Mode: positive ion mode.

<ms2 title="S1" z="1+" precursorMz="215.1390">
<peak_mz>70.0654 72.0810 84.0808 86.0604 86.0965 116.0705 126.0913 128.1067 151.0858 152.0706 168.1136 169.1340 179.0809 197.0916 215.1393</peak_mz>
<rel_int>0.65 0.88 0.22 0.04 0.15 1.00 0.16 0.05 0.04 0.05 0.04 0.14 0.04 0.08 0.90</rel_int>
<annotation>"C4H8N+ loss of C6H11NO3" "C4H10N+ loss of C6H9NO3" "C5H10N+ loss of C5H9NO3" "" "C5H12N+ loss of C5H7NO3" "C5H10NO2+ loss of C5H9NO" "C7H12NO+ loss of C3H7NO2" "C7H14NO+ loss of C3H5NO2" "" "" "" "C9H17N2O+ loss of CH2O2" "" "" "C10H19N2O3+ precursor"</annotation>
</ms2>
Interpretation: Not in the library, but it fragments like H-thr-pro-oh (CC(O)C(N)C(=O)N1CCCC1C(=O)O) offset by -1.9793 = +CH2 -O. 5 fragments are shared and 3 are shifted. Likely C10H18N2O3, observed as [M+H]+. The link is tentative. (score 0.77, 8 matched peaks). Retention time: 0.4 min.

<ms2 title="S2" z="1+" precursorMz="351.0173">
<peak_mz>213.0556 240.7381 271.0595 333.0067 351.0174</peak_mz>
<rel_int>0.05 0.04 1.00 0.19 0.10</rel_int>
<annotation>"C13H9O3+ loss of C2H2O5S" "" "C15H11O5+ loss of SO3" "C15H9O7S+ loss of H2O" "C15H11O8S+ precursor"</annotation>
</ms2>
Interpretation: Composition C15H11O8S+; not identified further. (p = 0.94). Retention time: 2.6 min.
Structure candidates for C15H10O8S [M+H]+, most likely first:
  O=c1c(-c2ccc(O)cc2)coc2cc(O)cc(OS(=O)(=O)O)c12, p=0.05
  O=c1cc(-c2cccc(OS(=O)(=O)O)c2)oc2cc(O)c(O)cc12, p=0.04
  (5,7-dihydroxy-4-oxo-2-phenylchromen-6-yl) hydrogen sulfate, O=c1cc(-c2ccccc2)oc2cc(O)c(OS(=O)(=O)O)c(O)c12, p=0.03
  O=c1cc(-c2ccc(O)c(OS(=O)(=O)O)c2)oc2cc(O)ccc12, p=0.03
  other, p=0.85

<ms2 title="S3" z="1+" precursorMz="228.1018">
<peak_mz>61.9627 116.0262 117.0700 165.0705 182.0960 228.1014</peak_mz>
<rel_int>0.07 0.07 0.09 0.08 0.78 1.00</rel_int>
<annotation>"" "" "C9H9+ loss of C5H5NO2" "C13H9+ loss of CH5NO2" "C13H12N+ loss of CH2O2" "C14H14NO2+ precursor"</annotation>
</ms2>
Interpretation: C14H14NO2+; most likely C14H13NO2 as [M+H]+. No structure assigned. (p = 0.90). Retention time: 3.7 min.

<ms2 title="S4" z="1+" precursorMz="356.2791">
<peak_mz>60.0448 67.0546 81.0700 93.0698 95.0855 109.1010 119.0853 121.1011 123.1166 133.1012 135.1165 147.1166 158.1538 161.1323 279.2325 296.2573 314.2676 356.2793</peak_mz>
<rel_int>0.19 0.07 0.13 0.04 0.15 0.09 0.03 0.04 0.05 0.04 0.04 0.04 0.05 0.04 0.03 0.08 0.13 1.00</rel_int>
<annotation>"C2H6NO+" "C5H7+" "C6H9+" "C7H9+" "C7H11+" "C8H13+" "C9H11+" "C9H13+" "C9H15+" "C10H13+" "C10H15+" "C11H15+" "C9H20NO+ loss of C11H18O3" "C12H17+ loss of C8H21NO4" "C18H31O2+ loss of C2H7NO2" "C18H34NO2+ loss of C2H4O2" "C18H36NO3+ loss of C2H2O" "C20H38NO4+ precursor"</annotation>
</ms2>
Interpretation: C20H38NO4+; most likely C20H37NO4 as [M+H]+. No structure assigned. (p = 0.77). Retention time: 5.3 min.

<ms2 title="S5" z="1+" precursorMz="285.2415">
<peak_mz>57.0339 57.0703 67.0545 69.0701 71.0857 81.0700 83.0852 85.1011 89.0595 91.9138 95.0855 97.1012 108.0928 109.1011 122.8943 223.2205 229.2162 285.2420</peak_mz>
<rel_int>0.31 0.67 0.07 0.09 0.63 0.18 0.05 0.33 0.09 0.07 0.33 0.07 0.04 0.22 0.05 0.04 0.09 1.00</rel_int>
<annotation>"C3H5O+" "C4H9+" "C5H7+" "C5H9+" "C5H11+" "C6H9+" "C6H11+" "C6H13+" "" "" "C7H11+ loss of C10H22O3" "C7H13+ loss of C10H20O3" "" "C8H13+ loss of C9H20O3" "" "" "C14H29O2+ loss of C3H4O" "C17H33O3+ precursor"</annotation>
</ms2>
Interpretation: Composition C17H33O3+; not identified further. Class: Glycerolipids. (p = 1.00). Retention time: 5.5 min.

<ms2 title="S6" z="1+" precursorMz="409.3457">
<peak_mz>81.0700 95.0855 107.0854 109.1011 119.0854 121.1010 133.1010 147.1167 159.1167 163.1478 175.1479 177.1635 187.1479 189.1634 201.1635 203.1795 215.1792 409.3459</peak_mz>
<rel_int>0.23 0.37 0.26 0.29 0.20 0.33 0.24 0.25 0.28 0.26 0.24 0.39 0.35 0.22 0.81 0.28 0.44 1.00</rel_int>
<annotation>"C6H9+" "C7H11+" "C8H11+" "C8H13+" "C9H11+" "C9H13+" "C10H13+" "C11H15+" "C12H15+" "C12H19+" "C13H19+" "C13H21+" "C14H19+" "C14H21+" "C15H21+" "C15H23+" "C16H23+ loss of C13H22O" "C29H45O+ precursor"</annotation>
</ms2>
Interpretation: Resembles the [M+H-H2O]+ spectrum of methyl betulonate (C=C(C)C1CCC2(C(=O)OC)CCC3(C)C(CCC4C5(C)CCC(=O)C(C)(C)C5CCC43C)C12, m/z 451.3571); the precursor differs by -C2H2O. 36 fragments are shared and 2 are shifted. That gives C29H45O+. The link is tentative. Retention time: 8.0 min.

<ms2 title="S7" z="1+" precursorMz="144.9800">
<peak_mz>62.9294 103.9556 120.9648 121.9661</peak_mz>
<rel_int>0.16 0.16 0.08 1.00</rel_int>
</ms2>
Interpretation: Not annotated. Retention time: 10.2 min.

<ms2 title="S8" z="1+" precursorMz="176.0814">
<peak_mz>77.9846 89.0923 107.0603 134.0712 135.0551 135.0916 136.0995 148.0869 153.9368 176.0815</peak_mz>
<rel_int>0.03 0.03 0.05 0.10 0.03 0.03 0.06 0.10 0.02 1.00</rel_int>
<annotation>"" "" "C6H7N2+ loss of C3H3NO" "C7H8N3+ loss of C2H2O" "C7H7N2O+ loss of C2H3N" "" "" "C8H10N3+ loss of CO" "" "C9H10N3O+ precursor"</annotation>
</ms2>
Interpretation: Composition C9H10N3O+; not identified further. (p = 0.98). Retention time: 11.7 min.

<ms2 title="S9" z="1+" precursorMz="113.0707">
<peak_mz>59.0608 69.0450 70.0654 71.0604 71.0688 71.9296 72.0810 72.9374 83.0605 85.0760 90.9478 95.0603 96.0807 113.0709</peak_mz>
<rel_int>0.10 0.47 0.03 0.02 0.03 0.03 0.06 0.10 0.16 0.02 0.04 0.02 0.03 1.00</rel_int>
<annotation>"C2H7N2+ loss of C3H2O" "C3H5N2+ loss of C2H4O" "C4H8N+ loss of HNCO" "C3H7N2+ loss of C2H2O" "" "" "" "" "C4H7N2+ loss of CH2O" "C4H9N2+ loss of CO" "" "C5H7N2+ loss of H2O" "" "C5H9N2O+ precursor"</annotation>
</ms2>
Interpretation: C5H9N2O+; most likely C5H8N2O as [M+H]+. No structure assigned. (p = 0.90). Retention time: 11.8 min.
Structure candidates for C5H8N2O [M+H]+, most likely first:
  OCCn1ccnc1, p=0.18
  other, p=0.82

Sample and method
Organism: Mus musculus
MS platform: Q Exactive
Run details: material: feces; time: day 48; method: C18 reverse phase, positive mode, Q Exactive; latitude and longitude as deposited: 40.10 N, 107.25 W; social defeat: SHC; treatment: vehicle (borate-buffered saline); setting: chronic disruption of rhythms; strain: C57BL/6N
Dataset: ONR Primary - Stool
